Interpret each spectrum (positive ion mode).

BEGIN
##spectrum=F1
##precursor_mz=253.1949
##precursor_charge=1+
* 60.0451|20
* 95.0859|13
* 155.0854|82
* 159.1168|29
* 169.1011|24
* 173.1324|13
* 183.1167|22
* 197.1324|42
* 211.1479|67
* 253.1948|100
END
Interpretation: Ion formula C19H25+; adduct and structure open. Observed at 262 s.
Peaks:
  253.1948 C19H25+ precursor
  211.1479 C16H19+ (C3H6 lost)
  197.1324 C15H17+ (C4H8 lost)
  183.1167 C14H15+ (C5H10 lost)
  169.1011 C13H13+ (C6H12 lost)
  155.0854 C12H11+ (C7H14 lost)
  95.0859 C7H11+

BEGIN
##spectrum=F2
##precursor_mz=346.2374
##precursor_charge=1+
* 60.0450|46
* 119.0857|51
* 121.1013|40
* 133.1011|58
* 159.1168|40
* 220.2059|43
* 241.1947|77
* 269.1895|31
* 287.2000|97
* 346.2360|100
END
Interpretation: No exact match. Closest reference: a known compound, C=CC1(C)C=C2C(O)CC3C(C)(C(=O)O)CCCC3(C)C2CC1 ([M+CH3CN+H]+ 360.2533), shifted by -14.0157 (-CH2). (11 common, 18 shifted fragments) Formula C19H28O3, [M+CH3CN+H]+. The link is tentative. Observed at 263 s.
Peaks:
  346.2360 C21H32NO3+ precursor
  287.2000 C19H27O2+ (C2H5NO lost)
  269.1895 C19H25O+ (C2H7NO2 lost)
  241.1947 C18H25+
  119.0857 C9H11+

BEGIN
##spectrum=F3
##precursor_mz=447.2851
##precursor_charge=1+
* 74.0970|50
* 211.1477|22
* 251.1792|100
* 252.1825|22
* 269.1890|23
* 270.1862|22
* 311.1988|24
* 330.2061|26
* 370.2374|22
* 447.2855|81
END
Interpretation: Ion formula C25H39N2O5+; adduct and structure open. Another ion of the same compound would help confirm this. Observed at 264 s.
Peaks:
  447.2855 C25H39N2O5+ precursor
  370.2374 C23H32NO3+ (C2H7NO2 lost)
  330.2061 C20H28NO3+
  270.1862 C18H24NO+
  251.1792 C19H23+
  211.1477 C16H19+
  74.0970 C4H12N+

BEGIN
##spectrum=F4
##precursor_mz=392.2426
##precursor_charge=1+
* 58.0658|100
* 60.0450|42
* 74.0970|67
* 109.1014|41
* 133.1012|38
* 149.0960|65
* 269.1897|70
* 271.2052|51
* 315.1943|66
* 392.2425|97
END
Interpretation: Ion formula C22H34NO5+; adduct and structure open. Observed at 264 s.
Peaks:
  392.2425 C22H34NO5+ precursor
  271.2052 C19H27O+
  269.1897 C19H25O+
  149.0960 C10H13O+
  109.1014 C8H13+
  74.0970 C4H12N+
  60.0450 C2H6NO+
  58.0658 C3H8N+

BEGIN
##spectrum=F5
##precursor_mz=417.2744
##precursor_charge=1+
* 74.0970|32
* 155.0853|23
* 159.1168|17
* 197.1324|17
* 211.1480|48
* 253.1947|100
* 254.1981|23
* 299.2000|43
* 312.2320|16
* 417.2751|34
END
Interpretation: Ion formula C24H37N2O4+; adduct and structure open. Another ion of the same compound would help confirm this. Observed at 265 s.
Peaks:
  417.2751 C24H37N2O4+ precursor
  312.2320 C21H30NO+
  299.2000 C20H27O2+
  253.1947 C19H25+
  211.1480 C16H19+
  197.1324 C15H17+
  155.0853 C12H11+
  74.0970 C4H12N+

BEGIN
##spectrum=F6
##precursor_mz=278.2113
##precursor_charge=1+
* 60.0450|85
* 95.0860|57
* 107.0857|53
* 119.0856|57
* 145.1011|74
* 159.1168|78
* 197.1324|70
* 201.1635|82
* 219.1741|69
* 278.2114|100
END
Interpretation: Ion formula C17H28NO2+; adduct and structure open. Observed at 267 s.
Peaks:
  278.2114 C17H28NO2+ precursor
  219.1741 C15H23O+ (C2H5NO lost)
  201.1635 C15H21+ (C2H7NO2 lost)
  197.1324 C15H17+ (C2H11NO2 lost)
  119.0856 C9H11+
  107.0857 C8H11+
  95.0860 C7H11+
  60.0450 C2H6NO+

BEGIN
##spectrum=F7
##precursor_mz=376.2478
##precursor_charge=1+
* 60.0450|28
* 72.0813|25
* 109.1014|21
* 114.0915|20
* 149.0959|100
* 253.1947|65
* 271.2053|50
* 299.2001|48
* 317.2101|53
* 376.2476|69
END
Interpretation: Ion formula C22H34NO4+; adduct and structure open. Class: Prenol lipids. Observed at 267 s.
Peaks:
  376.2476 C22H34NO4+ precursor
  299.2001 C20H27O2+ (C2H7NO2 lost)
  271.2053 C19H27O+
  253.1947 C19H25+
  149.0959 C10H13O+
  114.0915 C6H12NO+
  109.1014 C8H13+
  72.0813 C4H10N+
  60.0450 C2H6NO+

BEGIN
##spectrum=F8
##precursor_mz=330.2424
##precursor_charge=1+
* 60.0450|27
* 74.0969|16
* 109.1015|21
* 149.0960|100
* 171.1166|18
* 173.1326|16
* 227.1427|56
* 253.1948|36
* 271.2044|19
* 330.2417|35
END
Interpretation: Ion formula C21H32NO2+; adduct and structure open. Observed at 269 s.
Peaks:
  330.2417 C21H32NO2+ precursor
  253.1948 C19H25+ (C2H7NO2 lost)
  227.1427 C16H19O+
  149.0960 C10H13O+
  109.1015 C8H13+
  74.0969 C4H12N+
  60.0450 C2H6NO+

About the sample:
Source given for the study: environmental samples
MS platform: Q Exactive HF
Preparation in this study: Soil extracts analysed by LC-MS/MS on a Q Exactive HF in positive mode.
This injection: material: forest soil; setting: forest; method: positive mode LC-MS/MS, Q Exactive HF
Project: Tuebingen Forest Soil Meta-Metabolome
